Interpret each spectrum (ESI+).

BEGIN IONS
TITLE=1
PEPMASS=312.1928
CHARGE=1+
107.0606 34 C6H7N2+
124.0871 49 C6H10N3+ (loss of C9H16O4)
148.0872 71 C8H10N3+ (loss of C7H16O4)
189.1137 100 C9H17O4+ (loss of C6H9N3)
190.1171 14
213.1140 12 C11H17O4+ (loss of C4H9N3)
230.1404 64 C11H20NO4+ (loss of C4H6N2)
254.1402 31 C13H20NO4+ (loss of C2H6N2)
271.1667 27 C13H23N2O4+ (loss of C2H3N)
312.1930 28 precursor
END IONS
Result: Formula only (level 4): C15H25N3O4, [M+H]+. tR 463 s.

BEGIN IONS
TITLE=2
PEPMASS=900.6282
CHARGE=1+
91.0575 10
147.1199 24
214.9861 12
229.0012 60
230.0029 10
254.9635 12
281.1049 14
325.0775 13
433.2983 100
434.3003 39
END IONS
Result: Unassigned. tR 457 s.

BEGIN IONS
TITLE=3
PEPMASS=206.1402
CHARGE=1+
59.0609 63 C2H7N2+ (loss of C8H9N3)
83.0606 21 C4H7N2+ (loss of C6H9N3)
107.0605 71 C6H7N2+ (loss of C4H9N3)
124.0871 51 C6H10N3+ (loss of C4H6N2)
148.0871 89 C8H10N3+ (loss of C2H6N2)
149.0715 12
149.0910 7
165.1138 100 C8H13N4+ (loss of C2H3N)
166.0977 18
206.1403 10 precursor
END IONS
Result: Composition C10H16N5+; not identified further. tR 462 s.

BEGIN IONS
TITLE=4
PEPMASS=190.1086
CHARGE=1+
67.0295 24 C3H3N2+ (loss of C6H9N3)
80.0498 9 C5H6N+ (loss of C4H6N4)
107.0603 21 C6H7N2+ (loss of C3H5N3)
108.9043 17
110.0713 8 C5H8N3+ (loss of C4H4N2)
148.0871 26 C8H10N3+ (loss of CH2N2)
149.0822 100 C7H9N4+ (loss of C2H3N)
149.9309 9
150.1027 10 C8H12N3+ (loss of CN2)
190.1102 12 precursor
END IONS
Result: Composition C9H12N5+; not identified further. tR 389 s.

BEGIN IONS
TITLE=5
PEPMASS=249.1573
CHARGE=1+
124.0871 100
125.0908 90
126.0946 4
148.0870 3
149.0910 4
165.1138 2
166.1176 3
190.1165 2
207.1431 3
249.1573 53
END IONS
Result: Unassigned. tR 460 s.

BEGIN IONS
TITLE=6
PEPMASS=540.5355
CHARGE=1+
64.9777 13
88.0757 17 C4H10NO+
256.2631 73 C16H34NO+
257.2663 7
283.2605 38
284.2662 7
284.2940 38 C18H38NO+
311.2939 77 C20H39O2+
312.2973 16
540.5355 100 precursor
END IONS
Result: Composition C34H70NO3+; not identified further. tR 393 s.

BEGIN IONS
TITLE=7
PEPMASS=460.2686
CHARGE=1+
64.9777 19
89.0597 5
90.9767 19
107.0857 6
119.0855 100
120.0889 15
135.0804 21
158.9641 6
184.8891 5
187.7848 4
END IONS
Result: Unassigned. tR 431 s.

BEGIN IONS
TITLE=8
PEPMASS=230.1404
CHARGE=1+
107.0605 4 C6H7N2+ (loss of C6H9N3)
148.0871 15 C8H10N3+ (loss of C4H6N2)
149.0713 9
172.0872 5 C10H10N3+ (loss of C2H6N2)
184.8891 4
189.1137 22 C10H13N4+ (loss of C2H3N)
190.0977 8
190.1167 3
213.1140 3 C12H13N4+ (loss of NH3)
230.1404 100 precursor
END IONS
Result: Composition C12H16N5+; not identified further. tR 461 s.

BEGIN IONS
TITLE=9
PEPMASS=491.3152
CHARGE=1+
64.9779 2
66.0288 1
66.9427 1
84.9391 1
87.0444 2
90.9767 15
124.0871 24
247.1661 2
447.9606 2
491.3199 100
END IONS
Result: No confident match or formula. tR 463 s.

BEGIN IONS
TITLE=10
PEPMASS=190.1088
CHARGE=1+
67.0295 31 C3H3N2+ (loss of C6H9N3)
80.0497 9 C5H6N+ (loss of C4H6N4)
107.0606 28 C6H7N2+ (loss of C3H5N3)
108.0556 13 C5H6N3+ (loss of C4H6N2)
108.9041 16
148.0865 34 C8H10N3+ (loss of CH2N2)
149.0821 100 C7H9N4+ (loss of C2H3N)
149.9310 18
173.0824 10 C9H9N4+ (loss of NH3)
190.1102 26 precursor
END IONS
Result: Composition C9H12N5+; not identified further. tR 437 s.

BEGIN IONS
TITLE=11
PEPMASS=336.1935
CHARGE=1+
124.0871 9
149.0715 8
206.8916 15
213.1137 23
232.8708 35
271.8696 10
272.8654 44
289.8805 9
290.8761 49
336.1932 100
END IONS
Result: Unassigned. tR 463 s.

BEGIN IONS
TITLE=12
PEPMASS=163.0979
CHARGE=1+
54.0344 50 C3H4N+ (loss of C5H7N3)
81.0450 43 C4H5N2+ (loss of C4H6N2)
82.0527 29
83.0605 13 C4H7N2+ (loss of C4H4N2)
97.0761 12 C5H9N2+ (loss of C3H2N2)
122.0714 100 C6H8N3+ (loss of C2H3N)
123.0798 28
136.0870 38 C7H10N3+ (loss of HCN)
140.0820 13
163.0980 86 precursor
END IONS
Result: Composition C8H11N4+; not identified further. tR 405 s.

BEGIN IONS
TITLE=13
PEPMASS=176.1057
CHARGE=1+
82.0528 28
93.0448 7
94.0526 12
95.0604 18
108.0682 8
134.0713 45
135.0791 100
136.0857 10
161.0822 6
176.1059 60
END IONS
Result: Composition C9H15NNaO+; not identified further. This ion alone may not settle the call. tR 403 s.

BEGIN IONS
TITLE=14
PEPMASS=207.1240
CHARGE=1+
59.0609 41 C2H7N2+ (loss of C8H8N2O)
83.0606 26 C4H7N2+ (loss of C6H8N2O)
107.0605 29 C6H7N2+ (loss of C4H8N2O)
124.0871 58 C6H10N3+ (loss of C4H5NO)
148.0871 54 C8H10N3+ (loss of C2H5NO)
149.0714 19 C8H9N2O+ (loss of C2H6N2)
165.1138 100 C8H13N4+ (loss of C2H2O)
166.0979 31 C8H12N3O+ (loss of C2H3N)
166.1170 12
207.1244 27 precursor
END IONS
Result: Composition C10H15N4O+; not identified further. tR 461 s.

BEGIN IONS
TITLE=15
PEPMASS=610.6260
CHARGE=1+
91.0575 32
281.2951 35 C18H37N2+
282.2777 100 C18H36NO+
283.2822 22
299.3048 21 C18H39N2O+
309.3268 34 C20H41N2+
310.3089 91 C20H40NO+
311.3127 26
355.0703 20
565.5664 28 C36H73N2O2+ (loss of C2H7N)
END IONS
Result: Composition C38H80N3O2+; not identified further. This ion alone may not settle the call. tR 429 s.

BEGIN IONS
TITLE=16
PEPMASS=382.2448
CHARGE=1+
59.0497 13 C3H7O+
64.9779 3
87.0442 100 C4H7O2+
88.0474 5
90.9765 1
171.1388 1
203.1278 4
338.3415 4
END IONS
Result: Likely formula C17H32O8 ([M+NH4]+, ion C17H36NO8+). tR 427 s.

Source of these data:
Acquired on: Q Exactive
Run type: blank
Method: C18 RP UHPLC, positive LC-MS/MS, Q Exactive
Data set: Kulomo-related molecule 94NPD1
